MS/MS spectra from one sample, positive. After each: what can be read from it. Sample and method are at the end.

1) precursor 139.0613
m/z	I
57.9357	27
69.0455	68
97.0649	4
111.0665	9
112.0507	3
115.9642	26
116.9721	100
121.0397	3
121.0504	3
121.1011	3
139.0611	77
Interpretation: No confident match or formula. RT 31.2 min.

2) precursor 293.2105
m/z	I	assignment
50.0380	4
55.0551	13	C4H7+
57.0707	14	C4H9+
67.0550	20	C5H7+
69.0710	7	C5H9+
79.0548	11	C6H7+
81.0343	6	C5H5O+
81.0703	29	C6H9+
83.0861	8	C6H11+
91.0550	6	C7H7+
93.0703	23	C7H9+
95.0496	10	C6H7O+
95.0861	24	C7H11+
97.0655	9	C6H9O+
105.0702	10	C8H9+
107.0150	6
107.0858	16	C8H11+
109.1015	23	C8H13+
111.0444	12	C6H7O2+
121.1009	7	C9H13+
123.0807	8	C8H11O+
123.1162	6	C9H15+
131.0857	8	C10H11+
135.1169	7	C10H15+
137.0963	8	C9H13O+
139.1112	6	C9H15O+
145.1012	5	C11H13+
149.0957	9	C10H13O+
153.1271	6	C10H17O+
163.1116	7	C11H15O+
181.1209	8
247.2049	7
275.2000	28
293.2105	100	precursor
Interpretation: Composition C18H29O3+; not identified further. RT 31.3 min.

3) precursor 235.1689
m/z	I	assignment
55.0188	3
69.0707	3
85.0289	5	C4H5O2+
93.0704	4	C7H9+
95.0859	7	C7H11+
105.0700	2
107.0857	4
109.0651	3
109.1014	3
111.0443	2
115.0392	3
119.0493	4	C8H7O+
119.0856	8	C9H11+
121.0647	3
123.0441	28	C7H7O2+
133.1010	10	C10H13+
137.0595	17	C8H9O2+
137.0958	14	C9H13O+
151.1115	5	C10H15O+
161.0958	9	C11H13O+
179.1063	100	C11H15O2+
235.1687	62	precursor
Interpretation: Composition C15H23O2+; not identified further. RT 31.6 min.

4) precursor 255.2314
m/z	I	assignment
55.0551	51	C4H7+
57.0708	90	C4H9+
67.0550	26	C5H7+
69.0706	100	C5H9+
71.0863	55	C5H11+
79.0548	15	C6H7+
81.0705	52	C6H9+
83.0498	7	C5H7O+
83.0861	88	C6H11+
85.0652	8	C5H9O+
85.1018	29	C6H13+
93.0704	32	C7H9+
95.0860	47	C7H11+
97.0652	32	C6H9O+
97.1015	60	C7H13+
107.0858	37	C8H11+
109.1014	25	C8H13+
111.0807	21	C7H11O+
111.1170	17	C8H15+
115.0756	9	C6H11O2+
121.1013	44	C9H13+
123.1169	21	C9H15+
125.0960	25	C8H13O+
129.0912	8	C7H13O2+
135.1168	44	C10H15+
137.1324	10	C10H17+
139.1116	26	C9H15O+
149.1323	42
153.1272	18	C10H17O+
163.1479	27
167.1427	14	C11H19O+
177.1632	10
181.1583	8	C12H21O+
219.2103	63	C16H27+
237.2208	42
255.2317	8	precursor
Interpretation: Composition C16H31O2+; not identified further. Class: Fatty Acyls. RT 31.7 min.

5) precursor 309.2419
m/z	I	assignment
55.0551	17	C4H7+
67.0550	50	C5H7+
69.0707	8	C5H9+
79.0548	21	C6H7+
81.0706	39	C6H9+
83.0859	9	C6H11+
91.0546	8	C7H7+
93.0704	26	C7H9+
95.0860	41	C7H11+
107.0857	32	C8H11+
109.1014	22	C8H13+
117.0702	6	C9H9+
121.1015	9	C9H13+
123.0802	6	C8H11O+
125.0959	9	C8H13O+
135.0801	8	C9H11O+
135.1165	10	C10H15+
151.1120	12	C10H15O+
165.0908	100	C10H13O2+
168.8273	5
171.1013	13	C9H15O3+
179.1067	14	C11H15O2+
193.1226	6	C12H17O2+
228.8456	5
245.1887	14
263.1985	8
264.3245	5
273.1864	7
291.1945	76
Interpretation: Composition C19H33O3+; not identified further. RT 31.8 min.

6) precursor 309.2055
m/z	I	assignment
51.9002	6
55.0551	26	C4H7+
57.0708	5	C4H9+
67.0551	93	C5H7+
69.0707	19	C5H9+
79.0549	37	C6H7+
81.0705	61	C6H9+
83.0861	15	C6H11+
90.9488	6
91.0548	14	C7H7+
93.0703	47	C7H9+
93.9126	5
95.0860	78	C7H11+
96.9262	6
97.1016	12	C7H13+
105.0702	10	C8H9+
106.8750	7
107.0858	39	C8H11+
109.1014	35	C8H13+
121.1016	10	C9H13+
123.0808	14	C8H11O+
125.0963	11	C8H13O+
133.1015	6	C10H13+
135.0802	8	C9H11O+
135.1171	11	C10H15+
153.0912	7	C9H13O2+
165.0908	100	C10H13O2+
170.2128	9
171.1014	15	C9H15O3+
177.1281	9	C12H17O+
245.1896	12	C17H25O+
263.2001	15
291.1950	82
Interpretation: Composition C18H29O4+; not identified further. RT 31.8 min.

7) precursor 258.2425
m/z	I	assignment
57.0707	13	C4H9+
58.0660	44	C3H8N+
71.0864	3
76.0764	100	C3H10NO+
95.0854	4
170.2126	4
227.2005	11	C14H27O2+
240.2328	8	C15H30NO+
258.2426	34	precursor
Interpretation: Ion C15H32NO2+, likely [M+H]+ of C15H31NO2; structure open. Class: Fatty Acyls. RT 31.8 min.
Ranked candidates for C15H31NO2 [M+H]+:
- Lauric isopropanolamide, CCCCCCCCCCCC(=O)NCC(C)O (0.30)
- N-(3-hydroxypropyl)dodecanamide, CCCCCCCCCCCC(=O)NCCCO (0.03)
- something else (0.67)

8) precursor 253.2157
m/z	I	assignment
54.0000	3
55.0551	26	C4H7+
57.0707	12	C4H9+
67.0550	29	C5H7+
69.0706	52	C5H9+
71.0500	16	C4H7O+
71.0861	4
79.0548	6	C6H7+
81.0704	66	C6H9+
83.0861	40	C6H11+
85.0652	6	C5H9O+
93.0705	9	C7H9+
95.0859	100	C7H11+
97.1016	19	C7H13+
97.9576	3
105.0705	5	C8H9+
107.0855	5	C8H11+
109.1014	48	C8H13+
111.1168	12	C8H15+
121.1011	10	C9H13+
123.1168	18	C9H15+
135.1167	15	C10H15+
137.1324	9	C10H17+
149.1330	4	C11H17+
151.1477	6	C11H19+
160.1287	3
191.7895	4
207.2103	5	C15H27+
217.1953	7	C16H25+
235.2054	10	C16H27O+
235.9520	4
253.2176	11	precursor
Interpretation: Composition C16H29O2+; not identified further. RT 32.2 min.

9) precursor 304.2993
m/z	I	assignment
58.0660	19	C3H8N+
91.0546	56	C7H7+
212.2368	25
304.2990	100	precursor
Interpretation: Benzododecinium, CCCCCCCCCCCC[N+](C)(C)Cc1ccccc1 or a close isomer (C21H38N, [M]+). Class: Benzene and substituted derivatives. RT 32.3 min.
Ranked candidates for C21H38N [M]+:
- Benzododecinium, CCCCCCCCCCCC[N+](C)(C)Cc1ccccc1 (0.97)
- something else (0.03)

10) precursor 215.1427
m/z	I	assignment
55.0552	5	C4H7+
91.0547	42	C7H7+
111.9411	4
117.0700	100	C9H9+
138.9339	9
145.1007	5	C11H13+
215.1431	16	precursor
Interpretation: Composition C15H19O+; not identified further. RT 32.4 min.

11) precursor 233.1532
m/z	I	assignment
55.0551	6	C4H7+
65.8820	3
67.0550	24	C5H7+
79.0549	9	C6H7+
81.0706	25	C6H9+
83.0861	5	C6H11+
91.0547	50	C7H7+
93.0704	16	C7H9+
95.0860	26	C7H11+
97.1020	4	C7H13+
100.8495	4
105.0706	4	C8H9+
107.0859	12	C8H11+
109.1016	12	C8H13+
115.0546	5	C9H7+
117.0699	100	C9H9+
121.1013	45	C9H13+
130.0589	4
131.0853	10	C10H11+
135.1167	28	C10H15+
149.1320	9	C11H17+
215.1425	77
Interpretation: Composition C15H21O2+; not identified further. RT 32.5 min.

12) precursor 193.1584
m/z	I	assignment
55.0551	4	C4H7+
57.0706	2
67.0549	2
69.0341	3	C4H5O+
69.0706	19	C5H9+
71.0499	10	C4H7O+
79.0549	1
81.0706	8	C6H9+
83.0861	2
85.0654	7	C5H9O+
93.0704	14	C7H9+
95.0496	17	C6H7O+
95.0860	12	C7H11+
97.0650	2
97.1016	9	C7H13+
99.0808	4	C6H11O+
105.0700	4	C8H9+
107.0858	18	C8H11+
109.0650	61	C7H9O+
109.1015	12	C8H13+
111.0807	6	C7H11O+
111.1170	2
119.0857	15	C9H11+
121.1012	6	C9H13+
123.0803	4	C8H11O+
123.1169	18	C9H15+
133.1012	16	C10H13+
135.1167	31	C10H15+
137.0959	11	C9H13O+
147.1170	2
149.1325	12	C11H17+
151.1116	4	C10H15O+
166.9657	2
169.9479	1
175.1479	45	C13H19+
193.1584	100	precursor
Interpretation: Composition C13H21O+; not identified further. RT 32.6 min.
Ranked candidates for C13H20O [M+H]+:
- Ionone, CC(=O)C=CC1C(C)=CCCC1(C)C (0.39)
- pseudoionone, CC(=O)C=CC=C(C)CCC=C(C)C (0.10)
- 7-methyl-4-propan-2-yl-1,3,3a,4,5,7a-hexahydroinden-2-one, CC1=CCC(C(C)C)C2CC(=O)CC12 (0.04)
- something else (0.47)

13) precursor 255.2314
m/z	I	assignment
53.0030	7	C3HO+
55.0552	48	C4H7+
57.0708	89	C4H9+
67.0550	22	C5H7+
69.0707	100	C5H9+
71.0864	50	C5H11+
79.0547	16	C6H7+
81.0705	54	C6H9+
83.0862	93	C6H11+
85.0656	8	C5H9O+
85.1018	29	C6H13+
93.0703	30	C7H9+
95.0861	46	C7H11+
97.0651	28	C6H9O+
97.1016	63	C7H13+
107.0860	31	C8H11+
109.1015	23	C8H13+
111.0806	25	C7H11O+
111.1170	13	C8H15+
115.0754	13	C6H11O2+
121.1011	49	C9H13+
123.1170	14	C9H15+
125.0960	28	C8H13O+
135.1171	47	C10H15+
137.1325	7	C10H17+
139.1117	21	C9H15O+
149.1321	38
153.1273	15	C10H17O+
163.1483	28
167.1430	12	C11H19O+
177.1639	7	C13H21+
181.1581	9
182.2058	6
219.2106	65	C16H27+
237.2208	41
255.2309	9	precursor
Interpretation: Composition C16H31O2+; not identified further. Class: Fatty Acyls. RT 32.8 min.

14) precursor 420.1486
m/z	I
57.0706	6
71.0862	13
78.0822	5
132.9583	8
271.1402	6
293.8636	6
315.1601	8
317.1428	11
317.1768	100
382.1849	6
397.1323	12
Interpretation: No confident match or formula. RT 32.9 min.

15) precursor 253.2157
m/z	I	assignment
53.0030	5	C3HO+
55.0552	16	C4H7+
57.0708	8	C4H9+
67.0551	20	C5H7+
69.0707	37	C5H9+
71.0863	100	C5H11+
79.0550	9	C6H7+
81.0705	32	C6H9+
83.0862	20	C6H11+
85.0654	3
87.0812	3
91.0547	4
93.0705	13	C7H9+
95.0860	31	C7H11+
97.0655	8	C6H9O+
97.1016	15	C7H13+
99.0809	64	C6H11O+
105.0702	3
107.0859	6	C8H11+
109.1015	17	C8H13+
111.1172	5	C8H15+
119.0856	6	C9H11+
121.1013	22	C9H13+
123.1171	12	C9H15+
127.1119	4	C8H15O+
133.1010	10	C10H13+
135.1165	6	C10H15+
137.1324	5	C10H17+
147.1164	6
151.1116	3
161.1322	4
165.1280	3
207.2106	4	C15H27+
217.1950	10	C16H25+
225.2203	3
235.2051	3
Interpretation: Composition C16H29O2+; not identified further. Class: Fatty Acyls. RT 32.9 min.
Ranked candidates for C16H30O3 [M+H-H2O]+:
- 11-Oxohexadecanoic acid, CCCCCC(=O)CCCCCCCCCC(=O)O (0.39)
- something else (0.61)

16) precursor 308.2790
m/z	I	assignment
56.0736	4
57.0708	35	C4H9+
71.0862	30	C5H11+
82.9463	4
85.1019	33	C6H13+
89.0602	100
90.0814	5
92.0118	7
107.0704	8	C4H11O3+
133.0858	18
151.0963	43	C6H15O4+
170.2074	8
291.2522	59
Interpretation: Ion C16H38NO4+, likely [M+NH4]+ of C16H34O4; structure open. Class: Organooxygen compounds. RT 33.1 min.
Ranked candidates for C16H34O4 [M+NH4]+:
- 2-[2-(2-decoxyethoxy)ethoxy]ethanol, CCCCCCCCCCOCCOCCOCCO (0.49)
- 2-[2-[2-(8-methylnonoxy)ethoxy]ethoxy]ethanol, CC(C)CCCCCCCOCCOCCOCCO (0.14)
- 2-[2-[2-(3-methylnonoxy)ethoxy]ethoxy]ethanol, CCCCCCC(C)CCOCCOCCOCCO (0.06)
- 2-[2-[2-(7-methylnonoxy)ethoxy]ethoxy]ethanol, CCC(C)CCCCCCOCCOCCOCCO (0.04)
- something else (0.27)

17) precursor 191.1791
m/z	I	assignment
55.0551	17	C4H7+
69.0706	14	C5H9+
72.0139	3
75.9651	3
79.0549	5	C6H7+
81.0707	4
83.0863	34	C6H11+
93.0704	12	C7H9+
95.0859	13	C7H11+
97.1015	8	C7H13+
107.0859	30	C8H11+
109.1016	20	C8H13+
121.1012	100	C9H13+
135.1167	59	C10H15+
149.1324	11	C11H17+
163.1483	5	C12H19+
164.9664	5
167.9506	8
175.9080	4
188.0185	4
191.1791	95	precursor
Interpretation: Composition C14H23+; not identified further. RT 33.4 min.

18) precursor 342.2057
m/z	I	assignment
69.0706	13	C5H9+
86.0970	47	C5H12N+
92.0099	7
98.0969	9	C6H12N+
112.0760	20	C6H10NO+
126.8967	6
131.0499	8	C9H7O+
135.0439	75	C8H7O2+
138.0510	7
161.0589	13
166.0131	5
176.0915	6
220.1720	7
229.1224	23	C15H17O2+
342.2060	100	precursor
Interpretation: Level 3: C21H27NO3 | [M+H]+ | Pipernonaline or isomer | C1Oc2ccc(C=CCCCCC=CC(=O)N3CCCCC3)cc2O1. RT 33.6 min.

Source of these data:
Mass spectrometer: Q Exactive
Sample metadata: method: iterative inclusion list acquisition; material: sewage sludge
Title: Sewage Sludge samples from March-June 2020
